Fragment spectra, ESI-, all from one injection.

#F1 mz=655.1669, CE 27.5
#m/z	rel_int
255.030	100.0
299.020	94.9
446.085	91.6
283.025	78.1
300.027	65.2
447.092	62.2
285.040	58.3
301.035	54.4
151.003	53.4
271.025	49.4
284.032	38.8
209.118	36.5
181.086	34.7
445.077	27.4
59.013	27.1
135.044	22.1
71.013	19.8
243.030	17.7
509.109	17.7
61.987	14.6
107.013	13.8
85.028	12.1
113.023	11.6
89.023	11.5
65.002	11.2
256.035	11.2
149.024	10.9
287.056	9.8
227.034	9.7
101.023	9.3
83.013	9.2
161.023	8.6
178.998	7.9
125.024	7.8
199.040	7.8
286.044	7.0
Peaks explained: 301.035 C15H9O7-, 285.040 C15H9O6-, 209.118 C12H17O3-. Ion formula C32H31O15-; adduct and structure open. Confidence 0.91.

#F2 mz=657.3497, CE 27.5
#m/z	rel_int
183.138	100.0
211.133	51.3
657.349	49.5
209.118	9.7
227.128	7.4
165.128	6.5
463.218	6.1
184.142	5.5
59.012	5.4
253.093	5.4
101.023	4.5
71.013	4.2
Ion C33H53O13-, likely [M-H]- of C33H54O13; structure open. Confidence 0.96.

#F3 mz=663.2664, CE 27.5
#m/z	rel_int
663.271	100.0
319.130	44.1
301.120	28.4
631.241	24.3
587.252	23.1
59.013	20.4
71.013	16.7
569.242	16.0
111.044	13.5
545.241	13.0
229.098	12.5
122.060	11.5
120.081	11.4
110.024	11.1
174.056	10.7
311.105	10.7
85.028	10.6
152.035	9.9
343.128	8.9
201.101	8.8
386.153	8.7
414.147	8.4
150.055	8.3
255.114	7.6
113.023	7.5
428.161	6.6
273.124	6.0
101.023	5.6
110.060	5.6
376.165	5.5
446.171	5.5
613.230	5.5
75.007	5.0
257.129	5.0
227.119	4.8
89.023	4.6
Ion C34H39N4O10-, likely [M-H]- of C34H40N4O10; structure open. Confidence 0.94.

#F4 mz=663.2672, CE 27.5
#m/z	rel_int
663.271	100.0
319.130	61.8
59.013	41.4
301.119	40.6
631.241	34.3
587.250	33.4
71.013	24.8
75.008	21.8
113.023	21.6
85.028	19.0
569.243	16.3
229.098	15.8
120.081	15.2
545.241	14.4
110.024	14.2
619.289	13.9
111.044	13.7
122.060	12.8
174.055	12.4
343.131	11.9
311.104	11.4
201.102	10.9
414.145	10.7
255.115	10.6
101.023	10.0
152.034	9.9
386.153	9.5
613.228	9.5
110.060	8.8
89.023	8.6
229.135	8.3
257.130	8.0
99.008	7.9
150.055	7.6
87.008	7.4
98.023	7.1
Peaks explained: 631.241 C33H35N4O9-, 319.130 C16H19N2O5-, 301.119 C16H17N2O4-. Ion C34H39N4O10-, likely [M-H]- of C34H40N4O10; structure open. Confidence 0.93.

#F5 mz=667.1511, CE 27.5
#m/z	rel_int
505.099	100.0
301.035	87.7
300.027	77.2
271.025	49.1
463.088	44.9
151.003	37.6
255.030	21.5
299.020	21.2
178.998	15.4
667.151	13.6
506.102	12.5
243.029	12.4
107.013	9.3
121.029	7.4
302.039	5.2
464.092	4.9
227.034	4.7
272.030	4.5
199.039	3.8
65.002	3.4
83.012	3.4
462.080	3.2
Ion C29H31O18-, likely [M-H]- of C29H32O18; structure open. Confidence 0.99.

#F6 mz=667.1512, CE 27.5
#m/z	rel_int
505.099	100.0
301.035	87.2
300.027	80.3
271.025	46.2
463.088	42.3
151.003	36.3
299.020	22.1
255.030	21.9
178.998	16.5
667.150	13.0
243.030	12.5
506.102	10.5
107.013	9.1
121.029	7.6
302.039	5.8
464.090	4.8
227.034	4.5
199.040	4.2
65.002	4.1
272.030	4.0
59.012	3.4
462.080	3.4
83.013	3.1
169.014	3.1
Ion C29H31O18-, likely [M-H]- of C29H32O18; structure open. Confidence 0.99.

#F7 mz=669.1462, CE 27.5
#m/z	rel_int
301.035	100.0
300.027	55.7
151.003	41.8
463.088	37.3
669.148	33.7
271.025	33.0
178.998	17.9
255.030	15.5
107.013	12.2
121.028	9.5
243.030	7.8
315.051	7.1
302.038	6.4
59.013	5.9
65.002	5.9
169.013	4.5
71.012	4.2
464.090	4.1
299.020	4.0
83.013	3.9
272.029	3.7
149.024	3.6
Ion C32H29O16-, likely [M-H]- of C32H30O16; structure open. Likely class: Flavonoids. Confidence 0.98.
Ranked candidates for C32H30O16 [M-H]-: COc1cc(C=CC(=O)OCC2OC(Oc3c(-c4ccc(O)c(O)c4)oc4cc(O)cc(O)c4c3=O)C(O)C(O)C2O)cc(OC)c1O (0.49); COc1cc(C=CC(=O)OC2C(Oc3c(-c4ccc(O)c(O)c4)oc4cc(O)cc(O)c4c3=O)OC(CO)C(O)C2O)cc(OC)c1O (0.04); something else (0.47)

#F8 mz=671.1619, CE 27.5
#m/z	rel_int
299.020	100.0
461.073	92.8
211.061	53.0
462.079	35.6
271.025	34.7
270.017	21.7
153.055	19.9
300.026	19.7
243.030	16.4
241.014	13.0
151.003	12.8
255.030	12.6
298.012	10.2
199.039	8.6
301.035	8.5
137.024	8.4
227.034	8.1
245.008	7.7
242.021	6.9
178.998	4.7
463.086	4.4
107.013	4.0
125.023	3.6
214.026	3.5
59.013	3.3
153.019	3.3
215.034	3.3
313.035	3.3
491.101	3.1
Fragments: 461.073 C21H17O12-, 211.061 C10H11O5-. Ion C32H31O16-, likely [M-H]- of C32H32O16; structure open. Confidence 0.99.

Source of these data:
Species named by the depositors: Albizia julibrissin
Acquired on: Q Exactive
Study: Reference metabolome of Albizia julibrissin, several tissues, redundant spectra removed
